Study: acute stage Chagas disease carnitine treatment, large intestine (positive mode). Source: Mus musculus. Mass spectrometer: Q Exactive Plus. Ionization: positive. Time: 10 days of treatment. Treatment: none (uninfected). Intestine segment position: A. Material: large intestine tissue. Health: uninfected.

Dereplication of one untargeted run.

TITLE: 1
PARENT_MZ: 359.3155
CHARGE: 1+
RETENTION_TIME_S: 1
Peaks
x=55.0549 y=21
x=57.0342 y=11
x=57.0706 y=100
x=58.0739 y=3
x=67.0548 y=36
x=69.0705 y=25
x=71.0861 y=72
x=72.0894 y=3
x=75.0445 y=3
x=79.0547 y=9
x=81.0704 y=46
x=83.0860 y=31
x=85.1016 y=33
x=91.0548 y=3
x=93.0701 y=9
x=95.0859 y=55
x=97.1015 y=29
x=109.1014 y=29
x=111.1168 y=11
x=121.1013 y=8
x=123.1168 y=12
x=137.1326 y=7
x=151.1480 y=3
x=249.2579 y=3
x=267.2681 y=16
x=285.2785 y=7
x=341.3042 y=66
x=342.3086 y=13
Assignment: Ion C21H43O4+, likely [M+H]+ of C21H42O4; structure open. Estimated probability 0.98.
Annotated peaks: 55.0549 = C4H7+; 57.0342 = C3H5O+; 57.0706 = C4H9+; 67.0548 = C5H7+; 69.0705 = C5H9+; 71.0861 = C5H11+; 79.0547 = C6H7+; 81.0704 = C6H9+; 83.0860 = C6H11+; 85.1016 = C6H13+; 93.0701 = C7H9+; 95.0859 = C7H11+; 97.1015 = C7H13+; 109.1014 = C8H13+; 111.1168 = C8H15+; 121.1013 = C9H13+; 123.1168 = C9H15+; 137.1326 = C10H17+; 267.2681 = C18H35O+; 285.2785 = C18H37O2+; 341.3042 = C21H41O3+

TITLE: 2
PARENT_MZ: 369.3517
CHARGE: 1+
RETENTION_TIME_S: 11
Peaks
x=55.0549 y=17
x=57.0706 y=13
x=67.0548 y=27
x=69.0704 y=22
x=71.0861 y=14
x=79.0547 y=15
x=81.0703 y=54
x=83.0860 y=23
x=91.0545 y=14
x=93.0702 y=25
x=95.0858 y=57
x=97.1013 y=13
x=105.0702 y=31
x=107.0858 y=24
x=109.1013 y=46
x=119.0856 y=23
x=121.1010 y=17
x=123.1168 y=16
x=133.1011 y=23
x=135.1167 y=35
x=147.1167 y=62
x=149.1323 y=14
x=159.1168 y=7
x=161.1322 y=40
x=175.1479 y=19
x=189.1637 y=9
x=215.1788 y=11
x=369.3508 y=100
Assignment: Composition C27H45+; not identified further. Estimated probability 1.00.
Annotated peaks: 55.0549 = C4H7+; 57.0706 = C4H9+; 67.0548 = C5H7+; 69.0704 = C5H9+; 71.0861 = C5H11+; 79.0547 = C6H7+; 81.0703 = C6H9+; 83.0860 = C6H11+; 91.0545 = C7H7+; 93.0702 = C7H9+; 95.0858 = C7H11+; 97.1013 = C7H13+; 105.0702 = C8H9+; 107.0858 = C8H11+; 109.1013 = C8H13+; 119.0856 = C9H11+; 121.1010 = C9H13+; 123.1168 = C9H15+; 133.1011 = C10H13+; 135.1167 = C10H15+; 147.1167 = C11H15+; 149.1323 = C11H17+; 159.1168 = C12H15+; 161.1322 = C12H17+; 175.1479 = C13H19+; 189.1637 = C14H21+; 215.1788 = C16H23+; 369.3508 = C27H45+ precursor

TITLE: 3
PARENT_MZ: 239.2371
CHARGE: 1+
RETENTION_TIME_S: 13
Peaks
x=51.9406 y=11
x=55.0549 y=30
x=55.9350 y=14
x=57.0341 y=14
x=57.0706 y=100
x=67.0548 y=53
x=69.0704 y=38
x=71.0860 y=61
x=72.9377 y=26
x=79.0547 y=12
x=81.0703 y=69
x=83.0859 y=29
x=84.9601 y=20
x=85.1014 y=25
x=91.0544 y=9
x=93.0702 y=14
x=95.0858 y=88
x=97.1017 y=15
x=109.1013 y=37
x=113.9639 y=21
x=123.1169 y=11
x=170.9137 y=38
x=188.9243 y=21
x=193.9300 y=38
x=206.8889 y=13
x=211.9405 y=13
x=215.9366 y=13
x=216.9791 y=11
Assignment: Composition C16H31O+; not identified further. Class: Fatty Acyls. Estimated probability 1.00.
Annotated peaks: 55.0549 = C4H7+; 57.0341 = C3H5O+; 57.0706 = C4H9+; 67.0548 = C5H7+; 69.0704 = C5H9+; 71.0860 = C5H11+; 79.0547 = C6H7+; 81.0703 = C6H9+; 83.0859 = C6H11+; 85.1014 = C6H13+; 93.0702 = C7H9+; 95.0858 = C7H11+; 97.1017 = C7H13+; 109.1013 = C8H13+; 123.1169 = C9H15+

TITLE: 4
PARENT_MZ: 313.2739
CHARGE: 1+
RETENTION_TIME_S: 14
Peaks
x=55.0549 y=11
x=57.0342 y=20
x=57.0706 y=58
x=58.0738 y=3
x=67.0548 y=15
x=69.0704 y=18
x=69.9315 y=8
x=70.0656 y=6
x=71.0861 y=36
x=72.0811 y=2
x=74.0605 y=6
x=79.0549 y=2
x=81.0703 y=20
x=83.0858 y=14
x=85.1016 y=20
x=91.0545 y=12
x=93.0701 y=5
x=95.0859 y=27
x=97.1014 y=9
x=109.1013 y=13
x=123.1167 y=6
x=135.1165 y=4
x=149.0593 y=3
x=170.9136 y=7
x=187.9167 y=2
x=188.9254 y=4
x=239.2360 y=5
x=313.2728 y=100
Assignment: Composition C19H37O3+; not identified further. Estimated probability 1.00.
Annotated peaks: 55.0549 = C4H7+; 57.0342 = C3H5O+; 57.0706 = C4H9+; 67.0548 = C5H7+; 69.0704 = C5H9+; 71.0861 = C5H11+; 81.0703 = C6H9+; 83.0858 = C6H11+; 85.1016 = C6H13+; 91.0545 = C7H7+; 93.0701 = C7H9+; 95.0859 = C7H11+; 97.1014 = C7H13+; 109.1013 = C8H13+; 123.1167 = C9H15+; 135.1165 = C10H15+; 239.2360 = C16H31O+; 313.2728 = C19H37O3+ precursor

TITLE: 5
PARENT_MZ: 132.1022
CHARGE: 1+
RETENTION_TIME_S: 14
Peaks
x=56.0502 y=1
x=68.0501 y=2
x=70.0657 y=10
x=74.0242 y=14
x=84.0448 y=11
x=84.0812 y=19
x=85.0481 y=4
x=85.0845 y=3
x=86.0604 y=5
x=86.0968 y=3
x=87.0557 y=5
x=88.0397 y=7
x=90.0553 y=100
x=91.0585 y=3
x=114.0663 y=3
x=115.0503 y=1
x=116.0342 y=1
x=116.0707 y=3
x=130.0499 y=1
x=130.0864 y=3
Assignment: Ion C6H14NO2+, likely [M+H]+ of C6H13NO2; structure open. Estimated probability 0.95.
Annotated peaks: 70.0657 = C4H8N+; 74.0242 = C2H4NO2+; 84.0448 = C4H6NO+; 84.0812 = C5H10N+; 86.0604 = C4H8NO+; 88.0397 = C3H6NO2+; 90.0553 = C3H8NO2+
Structure candidates for C6H13NO2 [M+H]+, most likely first: 0.24 Leucine, CC(C)CC(N)C(=O)O; 0.07 Isoleucine, CCC(C)C(N)C(=O)O; 0.04 2-(propan-2-ylamino)propanoic acid, CC(C)NC(C)C(=O)O; 0.65 something else

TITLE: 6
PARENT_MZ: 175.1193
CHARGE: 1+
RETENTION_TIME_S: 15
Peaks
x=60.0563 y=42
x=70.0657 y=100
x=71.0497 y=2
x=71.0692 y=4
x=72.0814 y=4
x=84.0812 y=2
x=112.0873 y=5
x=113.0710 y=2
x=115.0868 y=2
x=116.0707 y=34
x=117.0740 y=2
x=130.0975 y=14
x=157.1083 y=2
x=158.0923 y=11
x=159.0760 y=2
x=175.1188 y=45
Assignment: Putatively Arginine (C6H14N4O2, [M+H]+): N=C(N)NCCCC(N)C(=O)O.
Annotated peaks: 70.0657 = C4H8N+; 71.0497 = C4H7O+; 72.0814 = C4H10N+; 112.0873 = C5H10N3+; 115.0868 = C5H11N2O+; 116.0707 = C5H10NO2+ (*CCCC(N)C(=O)O); 130.0975 = C5H12N3O+; 158.0923 = C6H12N3O2+; 175.1188 = C6H15N4O2+ precursor

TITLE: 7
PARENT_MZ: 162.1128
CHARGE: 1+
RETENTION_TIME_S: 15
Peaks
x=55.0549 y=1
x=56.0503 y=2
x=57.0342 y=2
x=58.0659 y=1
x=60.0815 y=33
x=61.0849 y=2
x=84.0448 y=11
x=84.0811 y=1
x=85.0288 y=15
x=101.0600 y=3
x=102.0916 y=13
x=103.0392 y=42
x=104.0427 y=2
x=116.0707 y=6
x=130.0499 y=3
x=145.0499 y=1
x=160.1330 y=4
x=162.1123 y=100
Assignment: Composition C7H16NO3+; not identified further. Estimated probability 1.00.
Annotated peaks: 56.0503 = C3H6N+; 57.0342 = C3H5O+; 60.0815 = C3H10N+; 84.0448 = C4H6NO+; 85.0288 = C4H5O2+; 101.0600 = C5H9O2+; 102.0916 = C5H12NO+; 103.0392 = C4H7O3+; 116.0707 = C5H10NO2+; 162.1123 = C7H16NO3+ precursor

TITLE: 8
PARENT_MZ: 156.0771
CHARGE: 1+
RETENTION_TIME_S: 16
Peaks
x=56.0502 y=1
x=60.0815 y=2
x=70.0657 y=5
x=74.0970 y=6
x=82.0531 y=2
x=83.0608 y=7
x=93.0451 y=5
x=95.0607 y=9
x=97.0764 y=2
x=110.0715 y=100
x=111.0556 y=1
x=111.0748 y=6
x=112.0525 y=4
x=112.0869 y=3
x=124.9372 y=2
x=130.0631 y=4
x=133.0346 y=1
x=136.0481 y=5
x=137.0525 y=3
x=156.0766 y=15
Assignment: C6H9N3O2, [M+H]+: histidine or an isomer (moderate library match). NC(Cc1cnc[nH]1)C(=O)O.
Annotated peaks: 83.0608 = C4H7N2+; 93.0451 = C5H5N2+; 95.0607 = C5H7N2+; 110.0715 = C5H8N3+; 156.0766 = C6H10N3O2+ precursor

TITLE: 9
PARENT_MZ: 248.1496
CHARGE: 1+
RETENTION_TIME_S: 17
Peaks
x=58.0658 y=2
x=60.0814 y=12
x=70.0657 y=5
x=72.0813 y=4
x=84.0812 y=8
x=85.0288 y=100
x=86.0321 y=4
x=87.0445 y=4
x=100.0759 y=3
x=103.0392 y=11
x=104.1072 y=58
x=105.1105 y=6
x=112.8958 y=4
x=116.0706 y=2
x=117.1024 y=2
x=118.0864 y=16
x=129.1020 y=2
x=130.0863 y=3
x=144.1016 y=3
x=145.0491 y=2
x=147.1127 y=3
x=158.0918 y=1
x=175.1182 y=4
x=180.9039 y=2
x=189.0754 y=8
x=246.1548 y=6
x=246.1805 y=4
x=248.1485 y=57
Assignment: [M+H]+ of CAR 4:0;O, C11H21NO5 (rule-based lipid annotation).
Annotated peaks: 60.0814 = C3H10N+; 70.0657 = C4H8N+; 84.0812 = C5H10N+; 85.0288 = C4H5O2+; 103.0392 = C4H7O3+; 104.1072 = C5H14NO+; 118.0864 = C5H12NO2+; 189.0754 = C8H13O5+; 248.1485 = C11H22NO5+ precursor

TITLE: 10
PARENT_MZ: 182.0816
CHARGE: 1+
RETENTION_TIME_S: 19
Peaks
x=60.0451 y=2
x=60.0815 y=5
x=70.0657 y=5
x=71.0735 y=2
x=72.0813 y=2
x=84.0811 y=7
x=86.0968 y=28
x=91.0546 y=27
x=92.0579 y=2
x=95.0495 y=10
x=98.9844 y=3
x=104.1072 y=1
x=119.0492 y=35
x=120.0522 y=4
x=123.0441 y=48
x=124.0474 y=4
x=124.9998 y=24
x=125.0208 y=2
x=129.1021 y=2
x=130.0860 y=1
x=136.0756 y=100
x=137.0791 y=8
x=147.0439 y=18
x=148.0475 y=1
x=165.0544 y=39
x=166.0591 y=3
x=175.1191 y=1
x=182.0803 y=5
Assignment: Composition C9H12NO3+; not identified further. Estimated probability 1.00.
Annotated peaks: 70.0657 = C4H8N+; 84.0811 = C5H10N+; 91.0546 = C7H7+; 95.0495 = C6H7O+; 119.0492 = C8H7O+; 123.0441 = C7H7O2+; 136.0756 = C8H10NO+; 147.0439 = C9H7O2+; 165.0544 = C9H9O3+; 182.0803 = C9H12NO3+ precursor

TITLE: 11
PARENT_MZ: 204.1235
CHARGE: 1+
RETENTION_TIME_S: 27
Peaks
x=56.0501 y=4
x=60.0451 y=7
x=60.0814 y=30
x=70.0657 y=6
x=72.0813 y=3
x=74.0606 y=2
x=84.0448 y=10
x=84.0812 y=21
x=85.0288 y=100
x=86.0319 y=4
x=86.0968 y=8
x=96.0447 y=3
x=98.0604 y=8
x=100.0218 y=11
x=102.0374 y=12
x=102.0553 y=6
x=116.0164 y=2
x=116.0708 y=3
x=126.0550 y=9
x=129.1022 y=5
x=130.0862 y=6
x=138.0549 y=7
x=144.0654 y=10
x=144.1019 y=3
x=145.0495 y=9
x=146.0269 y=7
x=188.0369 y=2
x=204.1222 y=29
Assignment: Composition C9H18NO4+; not identified further. Estimated probability 1.00.
Annotated peaks: 60.0451 = C2H6NO+; 60.0814 = C3H10N+; 70.0657 = C4H8N+; 84.0448 = C4H6NO+; 84.0812 = C5H10N+; 85.0288 = C4H5O2+; 86.0968 = C5H12N+; 98.0604 = C5H8NO+; 102.0553 = C4H8NO2+; 126.0550 = C6H8NO2+; 130.0862 = C6H12NO2+; 138.0549 = C7H8NO2+; 144.0654 = C6H10NO3+; 145.0495 = C6H9O4+; 204.1222 = C9H18NO4+ precursor

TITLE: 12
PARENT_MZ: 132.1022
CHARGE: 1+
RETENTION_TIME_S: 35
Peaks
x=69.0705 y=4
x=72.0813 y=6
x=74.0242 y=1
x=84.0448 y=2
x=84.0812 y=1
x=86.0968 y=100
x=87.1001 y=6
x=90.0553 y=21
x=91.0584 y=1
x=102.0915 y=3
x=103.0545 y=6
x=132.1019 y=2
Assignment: Composition C6H14NO2+; not identified further. Class: Carboxylic acids and derivatives. Estimated probability 1.00.
Annotated peaks: 69.0705 = C5H9+; 72.0813 = C4H10N+; 86.0968 = C5H12N+; 90.0553 = C3H8NO2+; 132.1019 = C6H14NO2+ precursor

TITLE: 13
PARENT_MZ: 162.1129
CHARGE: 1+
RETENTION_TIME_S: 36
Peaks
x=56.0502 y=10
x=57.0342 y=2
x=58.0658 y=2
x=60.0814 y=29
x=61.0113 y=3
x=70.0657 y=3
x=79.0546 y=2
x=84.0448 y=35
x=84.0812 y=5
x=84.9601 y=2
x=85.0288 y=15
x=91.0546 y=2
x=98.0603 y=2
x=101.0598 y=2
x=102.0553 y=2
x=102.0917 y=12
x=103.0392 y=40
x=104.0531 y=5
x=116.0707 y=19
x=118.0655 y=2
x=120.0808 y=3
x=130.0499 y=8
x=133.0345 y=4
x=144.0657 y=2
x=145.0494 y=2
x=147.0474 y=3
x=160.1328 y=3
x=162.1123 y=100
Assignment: Composition C7H16NO3+; not identified further. Class: Organonitrogen compounds. Estimated probability 1.00.
Annotated peaks: 56.0502 = C3H6N+; 57.0342 = C3H5O+; 58.0658 = C3H8N+; 60.0814 = C3H10N+; 70.0657 = C4H8N+; 79.0546 = C6H7+; 84.0448 = C4H6NO+; 84.0812 = C5H10N+; 85.0288 = C4H5O2+; 91.0546 = C7H7+; 98.0603 = C5H8NO+; 102.0553 = C4H8NO2+; 102.0917 = C5H12NO+; 103.0392 = C4H7O3+; 116.0707 = C5H10NO2+; 162.1123 = C7H16NO3+ precursor

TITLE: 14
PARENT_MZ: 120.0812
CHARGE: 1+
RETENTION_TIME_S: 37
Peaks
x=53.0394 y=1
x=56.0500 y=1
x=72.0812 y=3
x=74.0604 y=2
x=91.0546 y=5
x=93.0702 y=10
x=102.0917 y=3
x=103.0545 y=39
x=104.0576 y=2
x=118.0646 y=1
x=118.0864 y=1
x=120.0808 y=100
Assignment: Composition C8H10N+; not identified further. Estimated probability 1.00.
Annotated peaks: 91.0546 = C7H7+; 93.0702 = C7H9+; 103.0545 = C8H7+; 120.0808 = C8H10N+ precursor

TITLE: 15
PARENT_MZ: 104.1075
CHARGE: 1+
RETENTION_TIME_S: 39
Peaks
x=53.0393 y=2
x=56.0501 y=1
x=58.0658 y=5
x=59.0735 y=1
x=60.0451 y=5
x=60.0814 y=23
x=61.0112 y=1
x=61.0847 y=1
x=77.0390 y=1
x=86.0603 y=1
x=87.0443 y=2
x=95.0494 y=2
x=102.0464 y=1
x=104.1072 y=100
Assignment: Composition C5H14NO+; not identified further. May be an in-source fragment. Estimated probability 0.99.
Annotated peaks: 53.0393 = C4H5+; 58.0658 = C3H8N+; 60.0451 = C2H6NO+; 60.0814 = C3H10N+; 104.1072 = C5H14NO+ precursor

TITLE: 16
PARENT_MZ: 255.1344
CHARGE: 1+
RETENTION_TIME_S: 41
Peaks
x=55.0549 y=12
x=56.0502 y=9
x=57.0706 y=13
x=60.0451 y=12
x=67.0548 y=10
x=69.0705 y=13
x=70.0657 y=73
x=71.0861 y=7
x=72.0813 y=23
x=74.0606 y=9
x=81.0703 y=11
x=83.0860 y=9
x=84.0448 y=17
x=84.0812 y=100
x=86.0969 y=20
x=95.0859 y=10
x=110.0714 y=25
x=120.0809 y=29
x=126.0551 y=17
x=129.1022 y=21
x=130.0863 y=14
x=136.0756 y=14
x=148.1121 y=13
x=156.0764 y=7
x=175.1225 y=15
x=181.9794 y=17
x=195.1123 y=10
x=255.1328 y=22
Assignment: Composition C12H19N2O4+; not identified further. Another ion of the same compound would help confirm this. Estimated probability 0.96.
Annotated peaks: 55.0549 = C4H7+; 56.0502 = C3H6N+; 57.0706 = C4H9+; 60.0451 = C2H6NO+; 67.0548 = C5H7+; 69.0705 = C5H9+; 70.0657 = C4H8N+; 71.0861 = C5H11+; 72.0813 = C4H10N+; 74.0606 = C3H8NO+; 81.0703 = C6H9+; 83.0860 = C6H11+; 84.0448 = C4H6NO+; 84.0812 = C5H10N+; 86.0969 = C5H12N+; 95.0859 = C7H11+; 120.0809 = C8H10N+; 126.0551 = C6H8NO2+; 129.1022 = C6H13N2O+; 130.0863 = C6H12NO2+; 136.0756 = C8H10NO+; 148.1121 = C10H14N+; 175.1225 = C11H15N2+; 195.1123 = C10H15N2O2+; 255.1328 = C12H19N2O4+ precursor

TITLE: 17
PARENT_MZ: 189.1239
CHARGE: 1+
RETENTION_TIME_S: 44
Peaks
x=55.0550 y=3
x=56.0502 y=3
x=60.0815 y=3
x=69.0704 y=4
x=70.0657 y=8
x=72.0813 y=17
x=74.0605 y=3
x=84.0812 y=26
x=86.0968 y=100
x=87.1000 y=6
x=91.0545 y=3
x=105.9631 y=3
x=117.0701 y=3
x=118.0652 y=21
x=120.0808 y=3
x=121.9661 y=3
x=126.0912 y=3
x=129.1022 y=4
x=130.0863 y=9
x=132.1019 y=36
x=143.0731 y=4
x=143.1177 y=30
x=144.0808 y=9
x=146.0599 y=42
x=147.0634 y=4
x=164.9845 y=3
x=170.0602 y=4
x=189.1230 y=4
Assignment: Ion C8H17N2O3+, likely [M+H]+ of C8H16N2O3; structure open. Estimated probability 0.95.
Annotated peaks: 70.0657 = C4H8N+; 72.0813 = C4H10N+; 84.0812 = C5H10N+; 86.0968 = C5H12N+; 118.0652 = C8H8N+; 130.0863 = C6H12NO2+; 132.1019 = C6H14NO2+; 143.1177 = C7H15N2O+; 189.1230 = C8H17N2O3+ precursor
Structure candidates for C8H16N2O3 [M+H]+, most likely first: 0.21 Gly-Leu, CC(C)CC(NC(=O)CN)C(=O)O; 0.10 Gly-Ile, CCC(C)C(NC(=O)CN)C(=O)O; 0.69 something else

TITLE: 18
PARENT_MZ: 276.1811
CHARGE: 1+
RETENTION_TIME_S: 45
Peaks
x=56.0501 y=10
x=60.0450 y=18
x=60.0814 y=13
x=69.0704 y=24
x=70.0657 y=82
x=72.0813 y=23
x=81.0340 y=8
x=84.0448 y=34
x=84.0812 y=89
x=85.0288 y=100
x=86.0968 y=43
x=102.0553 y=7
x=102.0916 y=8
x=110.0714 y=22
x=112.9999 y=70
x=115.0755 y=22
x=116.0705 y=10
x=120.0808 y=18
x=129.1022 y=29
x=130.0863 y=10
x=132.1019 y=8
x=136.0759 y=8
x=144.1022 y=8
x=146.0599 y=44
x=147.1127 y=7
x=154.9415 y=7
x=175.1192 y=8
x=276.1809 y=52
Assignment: CAR 6:0;O, C13H25NO5, [M+H]+; acylcarnitine by its class-specific fragments.
Annotated peaks: 56.0501 = C3H6N+; 60.0450 = C2H6NO+; 60.0814 = C3H10N+; 69.0704 = C5H9+; 70.0657 = C4H8N+; 72.0813 = C4H10N+; 81.0340 = C5H5O+; 84.0448 = C4H6NO+; 84.0812 = C5H10N+; 85.0288 = C4H5O2+; 86.0968 = C5H12N+; 102.0553 = C4H8NO2+; 102.0916 = C5H12NO+; 115.0755 = C6H11O2+; 116.0705 = C5H10NO2+; 120.0808 = C8H10N+; 130.0863 = C6H12NO2+; 132.1019 = C6H14NO2+; 136.0759 = C8H10NO+; 144.1022 = C7H14NO2+; 146.0599 = C9H8NO+; 276.1809 = C13H26NO5+ precursor

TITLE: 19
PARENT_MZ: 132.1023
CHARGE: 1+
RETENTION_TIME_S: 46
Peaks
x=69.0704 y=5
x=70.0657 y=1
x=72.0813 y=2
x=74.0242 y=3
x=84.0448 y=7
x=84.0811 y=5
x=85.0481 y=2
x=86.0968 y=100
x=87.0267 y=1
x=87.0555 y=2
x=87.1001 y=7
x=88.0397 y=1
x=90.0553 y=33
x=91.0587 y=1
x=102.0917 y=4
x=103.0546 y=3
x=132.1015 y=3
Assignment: Composition C6H14NO2+; not identified further. May be an in-source fragment. Estimated probability 1.00.
Annotated peaks: 69.0704 = C5H9+; 84.0448 = C4H6NO+; 84.0811 = C5H10N+; 86.0968 = C5H12N+; 90.0553 = C3H8NO2+; 102.0917 = C5H12NO+; 132.1015 = C6H14NO2+ precursor

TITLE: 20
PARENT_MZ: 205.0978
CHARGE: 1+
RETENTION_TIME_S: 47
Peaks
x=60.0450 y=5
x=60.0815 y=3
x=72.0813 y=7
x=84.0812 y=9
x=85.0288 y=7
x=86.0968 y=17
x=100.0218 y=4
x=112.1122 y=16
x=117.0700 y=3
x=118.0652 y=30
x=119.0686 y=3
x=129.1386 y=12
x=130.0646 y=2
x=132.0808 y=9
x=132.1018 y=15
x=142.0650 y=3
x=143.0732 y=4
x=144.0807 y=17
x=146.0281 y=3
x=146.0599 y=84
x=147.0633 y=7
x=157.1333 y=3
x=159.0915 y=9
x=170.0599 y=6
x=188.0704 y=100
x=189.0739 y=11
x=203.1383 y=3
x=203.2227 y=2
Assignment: Tentative: Tryptophan (C11H12N2O2, [M+H]+), NC(Cc1c[nH]c2ccccc12)C(=O)O, or a close isomer. Ambiguous: O=C(O)CNCc1c[nH]c2ccccc12 fits too.
Annotated peaks: 117.0700 = C9H9+; 118.0652 = C8H8N+; 130.0646 = C9H8N+; 132.0808 = C9H10N+; 142.0650 = C10H8N+; 144.0807 = C10H10N+; 146.0599 = C9H8NO+; 159.0915 = C10H11N2+; 170.0599 = C11H8NO+; 188.0704 = C11H10NO2+
